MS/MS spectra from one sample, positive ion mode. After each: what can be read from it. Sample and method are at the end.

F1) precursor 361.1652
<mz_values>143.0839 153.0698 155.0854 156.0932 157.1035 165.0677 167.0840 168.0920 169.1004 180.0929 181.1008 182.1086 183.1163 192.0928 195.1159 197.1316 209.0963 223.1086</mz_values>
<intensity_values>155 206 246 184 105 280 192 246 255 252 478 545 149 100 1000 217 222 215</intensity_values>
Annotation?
Ion C20H25O6+, likely [M+H]+ of C20H24O6; structure open. Estimated probability 0.94. It comes off at 2.4 min.

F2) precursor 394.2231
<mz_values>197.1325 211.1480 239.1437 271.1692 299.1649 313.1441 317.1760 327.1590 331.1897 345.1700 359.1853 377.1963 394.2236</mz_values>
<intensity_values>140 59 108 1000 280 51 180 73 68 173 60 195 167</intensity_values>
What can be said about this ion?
Ion C21H32NO6+, likely [M+NH4]+ of C21H28O6; structure open. Class: Prenol lipids. Estimated probability 0.99. It comes off at 2.4 min.

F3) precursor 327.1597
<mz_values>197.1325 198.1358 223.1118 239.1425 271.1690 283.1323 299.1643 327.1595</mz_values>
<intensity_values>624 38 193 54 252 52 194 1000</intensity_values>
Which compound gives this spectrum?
Ion formula probably C20H23O4+. Estimated probability 0.87. It comes off at 2.4 min.

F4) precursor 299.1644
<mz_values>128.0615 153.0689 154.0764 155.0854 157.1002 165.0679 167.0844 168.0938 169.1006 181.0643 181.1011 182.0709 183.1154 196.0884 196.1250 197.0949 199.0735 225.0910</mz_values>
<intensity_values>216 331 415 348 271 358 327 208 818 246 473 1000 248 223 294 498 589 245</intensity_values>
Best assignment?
Assigned ions: 199.0735 C13H11O2+, 197.0949 C14H13O+, 181.1011 C14H13+, 169.1006 C13H13+. The ion is C19H23O3+. Estimated probability 1.00. It comes off at 2.6 min.

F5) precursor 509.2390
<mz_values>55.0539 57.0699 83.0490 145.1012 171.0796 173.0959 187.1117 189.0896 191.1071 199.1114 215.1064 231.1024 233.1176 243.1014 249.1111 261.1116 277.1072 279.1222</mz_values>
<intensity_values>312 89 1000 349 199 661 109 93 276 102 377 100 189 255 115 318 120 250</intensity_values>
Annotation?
C26H36O10, [M+H]+: Nortrilobolide or an isomer (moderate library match). CC=C(C)C(=O)OC1CC2C(=C1C)C1OC(=O)C(C)(O)C1(O)C(OC(=O)CCC)CC2(C)OC(C)=O. It comes off at 2.6 min.

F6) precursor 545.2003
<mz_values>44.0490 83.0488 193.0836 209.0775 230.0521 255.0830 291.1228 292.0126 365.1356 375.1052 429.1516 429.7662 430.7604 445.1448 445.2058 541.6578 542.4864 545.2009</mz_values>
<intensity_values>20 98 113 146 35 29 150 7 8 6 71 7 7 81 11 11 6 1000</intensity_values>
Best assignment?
Ion C26H34NaO11+, likely [M+Na]+ of C26H34O11; structure open. Estimated probability 0.96. It comes off at 2.7 min.
Structure candidates for C26H34O11 [M+Na]+, most likely first: 43% CC=C(C)C(=O)OC(c1cc(OC)c2c(c1)OCO2)C(C)OC(=O)C(C)(O)C(C)OC(=O)C1(C)OC1C; 6% COc1cc(C(OC(=O)C(C)(O)C(C)OC(=O)C=C(C)C)C(C)OC(=O)C2(C)OC2C)cc2c1OCO2; 5% CC=C(C)C(=O)OC(C)C(C)(O)C(=O)OC(c1cc(OC)c2c(c1)OCO2)C(C)OC(=O)C1(C)OC1C; 46% something else

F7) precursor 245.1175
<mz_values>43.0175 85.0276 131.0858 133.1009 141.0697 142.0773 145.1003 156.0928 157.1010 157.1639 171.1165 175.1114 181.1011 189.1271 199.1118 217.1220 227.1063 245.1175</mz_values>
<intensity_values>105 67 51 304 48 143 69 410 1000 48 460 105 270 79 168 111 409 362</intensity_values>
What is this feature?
The ion is C15H17O3+. Estimated probability 1.00. It comes off at 2.7 min.

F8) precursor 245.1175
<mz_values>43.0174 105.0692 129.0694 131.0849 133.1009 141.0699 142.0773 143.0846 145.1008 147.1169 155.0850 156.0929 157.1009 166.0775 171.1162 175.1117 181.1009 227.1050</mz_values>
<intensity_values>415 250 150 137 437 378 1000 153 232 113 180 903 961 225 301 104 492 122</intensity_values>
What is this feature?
Assigned ions: 181.1009 C14H13+, 157.1009 C12H13+, 141.0699 C11H9+, 133.1009 C10H13+. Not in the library, but it fragments like Pterosin A (Cc1cc2c(c(C)c1CCO)C(=O)C(C)(CO)C2) offset by -4.0313 = -H4. Ion C15H17O3+, neutral C15H16O3. The formula is firmer than the structure. It comes off at 2.7 min.

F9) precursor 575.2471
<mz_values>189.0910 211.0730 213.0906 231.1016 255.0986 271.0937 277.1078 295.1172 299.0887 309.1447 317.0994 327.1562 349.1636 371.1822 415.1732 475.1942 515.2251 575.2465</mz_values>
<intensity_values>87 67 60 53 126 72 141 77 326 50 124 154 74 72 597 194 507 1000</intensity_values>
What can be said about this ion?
Ion C28H40NaO11+, likely [M+Na]+ of C28H40O11; structure open. Estimated probability 0.97. It comes off at 2.8 min.
Structure candidates for C28H40O11 [M+Na]+, most likely first: 38% CC=C(C)C(=O)OC1C(C)=C2C(C1OC(=O)CCCCC)C(C)(OC(C)=O)CC(O)C1(O)C2OC(=O)C1(C)O; 62% something else

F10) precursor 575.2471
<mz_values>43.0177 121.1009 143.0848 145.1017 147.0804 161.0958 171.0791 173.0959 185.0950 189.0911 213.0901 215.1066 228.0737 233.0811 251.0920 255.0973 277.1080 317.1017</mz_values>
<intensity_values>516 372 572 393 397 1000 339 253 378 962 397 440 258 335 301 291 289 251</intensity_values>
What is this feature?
Ion C28H40NaO11+, likely [M+Na]+ of C28H40O11; structure open. This ion alone may not settle the call. Estimated probability 0.92. It comes off at 2.8 min.

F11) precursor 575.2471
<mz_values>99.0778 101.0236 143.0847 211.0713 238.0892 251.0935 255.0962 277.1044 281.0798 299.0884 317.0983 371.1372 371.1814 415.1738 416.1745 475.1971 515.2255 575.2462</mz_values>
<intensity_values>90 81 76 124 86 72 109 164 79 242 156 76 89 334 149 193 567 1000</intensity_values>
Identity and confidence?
Peaks explained: 475.1971 C25H31O9+, 317.0983 C15H18NaO6+, 211.0713 C12H12NaO2+. Ion C28H40NaO11+, likely [M+Na]+ of C28H40O11; structure open. Estimated probability 0.92. It comes off at 2.8 min.
Structure candidates for C28H40O11 [M+Na]+, most likely first: 38% CC=C(C)C(=O)OC1C(C)=C2C(C1OC(=O)CCCCC)C(C)(OC(C)=O)CC(O)C1(O)C2OC(=O)C1(C)O; 62% something else

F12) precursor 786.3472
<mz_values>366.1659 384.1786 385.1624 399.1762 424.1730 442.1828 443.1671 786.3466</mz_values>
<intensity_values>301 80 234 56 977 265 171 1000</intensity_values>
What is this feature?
Unknown. It comes off at 2.8 min.

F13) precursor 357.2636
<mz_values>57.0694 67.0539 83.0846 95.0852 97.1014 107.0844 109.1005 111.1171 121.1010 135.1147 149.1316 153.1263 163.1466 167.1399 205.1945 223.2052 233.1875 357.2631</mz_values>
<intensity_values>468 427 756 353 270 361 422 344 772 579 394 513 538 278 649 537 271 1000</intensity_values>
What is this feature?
Ion C20H37O5+, likely [M+H]+ of C20H36O5; structure open. Estimated probability 0.93. It comes off at 2.9 min.

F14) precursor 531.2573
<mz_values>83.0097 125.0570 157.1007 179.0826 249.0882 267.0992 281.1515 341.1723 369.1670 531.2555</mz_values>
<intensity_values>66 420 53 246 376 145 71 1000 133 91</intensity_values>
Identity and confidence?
No confident match or formula. It comes off at 3.0 min.

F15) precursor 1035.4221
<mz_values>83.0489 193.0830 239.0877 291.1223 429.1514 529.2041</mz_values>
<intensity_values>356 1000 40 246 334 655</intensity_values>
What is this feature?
The ion is C52H68NaO20+. Class: Benzodioxoles. Estimated probability 0.93. It comes off at 3.4 min.

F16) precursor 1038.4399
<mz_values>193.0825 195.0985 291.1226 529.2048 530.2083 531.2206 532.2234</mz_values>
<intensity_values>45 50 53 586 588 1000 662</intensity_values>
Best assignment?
Unknown. It comes off at 3.4 min.

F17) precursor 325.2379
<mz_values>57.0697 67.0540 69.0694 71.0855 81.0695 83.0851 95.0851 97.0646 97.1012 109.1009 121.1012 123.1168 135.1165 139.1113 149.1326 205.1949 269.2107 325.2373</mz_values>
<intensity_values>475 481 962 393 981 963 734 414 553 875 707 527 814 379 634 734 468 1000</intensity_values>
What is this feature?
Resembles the [M+H-H2O]+ spectrum of MG 16:1 (m/z 311.2581); the precursor differs by +O -H2. That gives C19H33O4+. Suggests CH2 oxidized to a carbonyl. Treat the relationship as a lead only. It comes off at 3.7 min.

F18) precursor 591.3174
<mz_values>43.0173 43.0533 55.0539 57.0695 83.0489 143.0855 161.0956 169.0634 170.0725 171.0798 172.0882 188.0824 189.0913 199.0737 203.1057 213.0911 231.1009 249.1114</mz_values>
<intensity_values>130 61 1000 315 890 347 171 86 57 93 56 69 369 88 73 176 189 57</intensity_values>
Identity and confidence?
The ion is C32H47O10+. Estimated probability 0.97. It comes off at 4.2 min.

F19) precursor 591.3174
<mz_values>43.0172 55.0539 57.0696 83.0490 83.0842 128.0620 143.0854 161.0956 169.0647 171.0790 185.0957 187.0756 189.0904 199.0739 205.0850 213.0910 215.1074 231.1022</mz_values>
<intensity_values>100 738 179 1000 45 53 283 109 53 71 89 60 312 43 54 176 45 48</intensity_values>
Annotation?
The ion is C32H47O10+. Estimated probability 0.97. It comes off at 4.3 min.

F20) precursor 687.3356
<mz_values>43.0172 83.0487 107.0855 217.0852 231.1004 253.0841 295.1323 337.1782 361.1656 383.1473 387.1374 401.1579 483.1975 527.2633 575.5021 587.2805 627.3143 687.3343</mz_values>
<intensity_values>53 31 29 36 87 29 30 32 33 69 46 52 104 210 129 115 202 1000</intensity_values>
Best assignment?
Main product ions: 483.1975 C25H32NaO8+, 231.1004 C14H15O3+, 43.0172 C2H3O+. Ion C35H52NaO12+, likely [M+Na]+ of C35H52O12; structure open. Estimated probability 0.92. It comes off at 4.5 min.
Structure candidates for C35H52O12 [M+Na]+, most likely first: 21% CC=C(C)C(=O)OC1C(C)=C2C(C1OC(=O)CCCCCCC)C(C)(OC(C)=O)CC(OC(=O)C(C)CC)C1(O)C2OC(=O)C1(C)O; 7% CC=C(C)C(=O)OC1C(C)=C2C(C1OC(=O)CCCC(C)CC)C(C)(OC(C)=O)CC(OC(=O)C(C)CC)C1(O)C2OC(=O)C1(C)O; 3% CC=C(C)C(=O)OC1C(C)=C2C(C1OC(=O)CCCCC(C)C)C(C)(OC(C)=O)CC(OC(=O)C(C)CC)C1(O)C2OC(=O)C1(C)O; 69% something else

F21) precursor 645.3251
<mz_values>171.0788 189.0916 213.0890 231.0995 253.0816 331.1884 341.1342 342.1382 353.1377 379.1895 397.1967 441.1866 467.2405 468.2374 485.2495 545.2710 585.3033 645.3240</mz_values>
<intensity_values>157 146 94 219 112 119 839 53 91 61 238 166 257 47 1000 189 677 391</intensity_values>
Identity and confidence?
Ion C33H50NaO11+, likely [M+Na]+ of C33H50O11; structure open. Estimated probability 0.97. It comes off at 4.5 min.
Structure candidates for C33H50O11 [M+Na]+, most likely first: 6% CC=C(C)C(=O)OC1C(C)=C2C(C1OC(=O)CCCCCCC)C(C)(OC(C)=O)CC(OC(=O)CCC)C1(O)CC(O)OC21 (in silico); 4% CC=C(C)C(=O)OC1C(C)=C2C(C1OC(=O)CCCCCCC)C(C)(OC(C)=O)CC(OC(=O)CCC)C1(O)C(O)COC21 (in silico); 90% something else

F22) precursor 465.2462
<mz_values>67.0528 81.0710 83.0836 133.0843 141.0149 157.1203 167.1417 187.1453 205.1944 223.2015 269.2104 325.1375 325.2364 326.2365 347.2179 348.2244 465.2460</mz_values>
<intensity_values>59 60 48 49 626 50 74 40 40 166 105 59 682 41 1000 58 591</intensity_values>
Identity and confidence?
Ion C23H38NaO8+, likely [M+Na]+ of C23H38O8; structure open. Estimated probability 0.97. It comes off at 4.6 min.
Structure candidates for C23H38O8 [M+Na]+, most likely first: 16% O=C(O)CCC(=O)OCC1COC(=O)CCCCCCCCCCCCCCC(=O)O1 (in silico); 84% something else

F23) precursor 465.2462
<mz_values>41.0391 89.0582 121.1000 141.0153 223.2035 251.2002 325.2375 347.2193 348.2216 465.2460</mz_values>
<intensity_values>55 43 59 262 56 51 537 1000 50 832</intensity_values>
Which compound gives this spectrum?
Ion C23H38NaO8+, likely [M+Na]+ of C23H38O8; structure open. Estimated probability 0.97. It comes off at 4.6 min.
Structure candidates for C23H38O8 [M+Na]+, most likely first: 16% O=C(O)CCC(=O)OCC1COC(=O)CCCCCCCCCCCCCCC(=O)O1 (in silico); 84% something else

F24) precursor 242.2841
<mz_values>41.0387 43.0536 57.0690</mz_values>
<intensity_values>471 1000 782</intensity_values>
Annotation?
Peaks explained: 57.0690 C4H9+, 43.0536 C3H7+, 41.0387 C3H5+. The ion is C16H36N+. Class: Organonitrogen compounds. Estimated probability 1.00. It comes off at 4.7 min.

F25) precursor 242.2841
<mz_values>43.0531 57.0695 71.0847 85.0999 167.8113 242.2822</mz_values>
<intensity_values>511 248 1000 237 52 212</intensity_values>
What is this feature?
Peaks explained: 71.0847 C5H11+, 43.0531 C3H7+. The ion is C16H36N+. Estimated probability 1.00. It comes off at 4.7 min.

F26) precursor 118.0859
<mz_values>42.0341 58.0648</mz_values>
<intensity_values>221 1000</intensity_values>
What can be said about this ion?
Fragments: 58.0648 C3H8N+, 42.0341 C2H4N+. The ion is C5H12NO2+. Estimated probability 0.99. It comes off at 4.8 min.

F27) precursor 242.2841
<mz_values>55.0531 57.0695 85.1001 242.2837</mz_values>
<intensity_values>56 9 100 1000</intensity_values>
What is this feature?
The ion is C16H36N+. Estimated probability 1.00. It comes off at 4.8 min.

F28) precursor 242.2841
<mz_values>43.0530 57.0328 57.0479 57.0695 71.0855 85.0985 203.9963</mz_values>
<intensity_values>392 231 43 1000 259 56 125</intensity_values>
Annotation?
Assigned ions: 71.0855 C5H11+, 57.0695 C4H9+, 43.0530 C3H7+. The ion is C16H36N+. Estimated probability 1.00. It comes off at 4.8 min.

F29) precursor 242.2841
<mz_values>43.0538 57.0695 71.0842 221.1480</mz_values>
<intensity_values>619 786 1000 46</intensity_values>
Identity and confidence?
The ion is C16H36N+. Class: Organonitrogen compounds. Estimated probability 1.00. It comes off at 4.8 min.

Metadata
Sample origin: Thapsia garganica
Preparation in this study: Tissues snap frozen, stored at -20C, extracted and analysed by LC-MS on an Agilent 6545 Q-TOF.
Project: Thapsia Chemical Defense
